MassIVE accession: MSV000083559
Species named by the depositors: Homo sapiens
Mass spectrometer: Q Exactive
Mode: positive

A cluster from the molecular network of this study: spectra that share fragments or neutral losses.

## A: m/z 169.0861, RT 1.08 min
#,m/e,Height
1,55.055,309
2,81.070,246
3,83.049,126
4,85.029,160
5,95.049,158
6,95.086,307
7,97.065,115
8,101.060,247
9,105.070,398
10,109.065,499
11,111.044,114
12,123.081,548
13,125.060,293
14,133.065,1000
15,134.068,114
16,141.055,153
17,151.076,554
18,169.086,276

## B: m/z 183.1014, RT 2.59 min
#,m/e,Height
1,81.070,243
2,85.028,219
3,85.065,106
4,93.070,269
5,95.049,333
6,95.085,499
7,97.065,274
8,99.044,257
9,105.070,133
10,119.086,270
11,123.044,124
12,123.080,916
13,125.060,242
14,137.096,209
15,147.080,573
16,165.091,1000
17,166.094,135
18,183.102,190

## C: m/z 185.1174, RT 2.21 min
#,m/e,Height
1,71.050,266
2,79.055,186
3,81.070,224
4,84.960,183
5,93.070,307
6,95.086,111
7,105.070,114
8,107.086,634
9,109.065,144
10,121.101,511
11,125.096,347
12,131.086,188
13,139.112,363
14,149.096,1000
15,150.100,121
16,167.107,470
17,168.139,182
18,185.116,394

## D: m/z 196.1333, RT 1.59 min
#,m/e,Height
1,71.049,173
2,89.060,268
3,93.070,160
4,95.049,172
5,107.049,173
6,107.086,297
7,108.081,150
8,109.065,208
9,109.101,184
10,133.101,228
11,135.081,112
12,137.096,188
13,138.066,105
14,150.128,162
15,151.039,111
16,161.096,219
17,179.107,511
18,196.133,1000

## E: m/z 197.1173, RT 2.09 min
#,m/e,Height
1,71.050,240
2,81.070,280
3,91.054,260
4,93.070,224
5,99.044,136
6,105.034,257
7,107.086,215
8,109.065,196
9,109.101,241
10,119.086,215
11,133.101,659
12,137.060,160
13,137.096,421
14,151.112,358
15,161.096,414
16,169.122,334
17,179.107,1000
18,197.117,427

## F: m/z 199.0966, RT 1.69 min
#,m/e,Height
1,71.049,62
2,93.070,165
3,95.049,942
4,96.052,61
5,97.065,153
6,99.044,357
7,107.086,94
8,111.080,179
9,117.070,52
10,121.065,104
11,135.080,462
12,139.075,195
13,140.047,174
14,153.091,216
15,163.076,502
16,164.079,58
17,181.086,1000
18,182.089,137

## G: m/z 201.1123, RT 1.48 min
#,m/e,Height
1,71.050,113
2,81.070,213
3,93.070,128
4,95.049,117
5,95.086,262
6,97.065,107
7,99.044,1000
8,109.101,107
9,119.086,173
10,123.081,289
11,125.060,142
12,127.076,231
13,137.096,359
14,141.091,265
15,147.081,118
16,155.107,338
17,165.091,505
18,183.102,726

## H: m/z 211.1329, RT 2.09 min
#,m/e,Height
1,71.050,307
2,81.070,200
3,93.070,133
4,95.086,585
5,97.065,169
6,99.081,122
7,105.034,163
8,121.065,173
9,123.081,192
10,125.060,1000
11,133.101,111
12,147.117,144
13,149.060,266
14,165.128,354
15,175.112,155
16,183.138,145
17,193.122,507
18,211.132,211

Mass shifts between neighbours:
E - B: 14.016 (+CH2)
H - E: 14.016 (+CH2)
E - D: 0.984 (+O -HN)
G - B: 18.011 (+H2O)
F - B: 15.995 (+O)
C - B: 2.016 (+H2)
B - A: 14.015 (+CH2)

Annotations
E: [M+H]+ of C11H16O3. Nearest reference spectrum Loliolide, CC1(C)CC(O)CC2(C)OC(=O)C=C12; the fit is partial, so an isomer is as likely. Belongs to Benzofurans.
B: Main product ions: 165.091 C10H13O2+, 147.080 C10H11O+, 95.085 C7H11+, 95.049 C6H7O+. The ion is C10H15O3+.
H: Main product ions: 193.122 C12H17O2+, 165.128 C11H17O+, 149.060 C9H9O2+, 125.060 C7H9O2+, 95.086 C7H11+, 71.050 C4H7O+. The ion is C12H19O3+.
D: Assigned ions: 179.107 C11H15O2+, 133.101 C10H13+, 107.086 C8H11+. The ion is C11H18NO2+.
G: Fragments: 183.102 C10H15O3+, 165.091 C10H13O2+, 155.107 C9H15O2+, 141.091 C8H13O2+, 137.096 C9H13O+, 99.044 C5H7O2+. The ion is C10H17O4+.
F: The ion is C10H15O4+.
C: Level 3: related to the [M+H-H2O]+ ion of 3-hydroxy-4-decenoic acid, CCCCCC=CC(O)CC(=O)O, with +O (+15.9949 Da). That gives C10H17O3+. Treat the relationship as a lead only.
A: Fragment formulas: 151.076 C9H11O2+, 133.065 C9H9O+, 109.065 C7H9O+, 105.070 C8H9+, 95.086 C7H11+, 55.055 C4H7+. The ion is C9H13O3+.
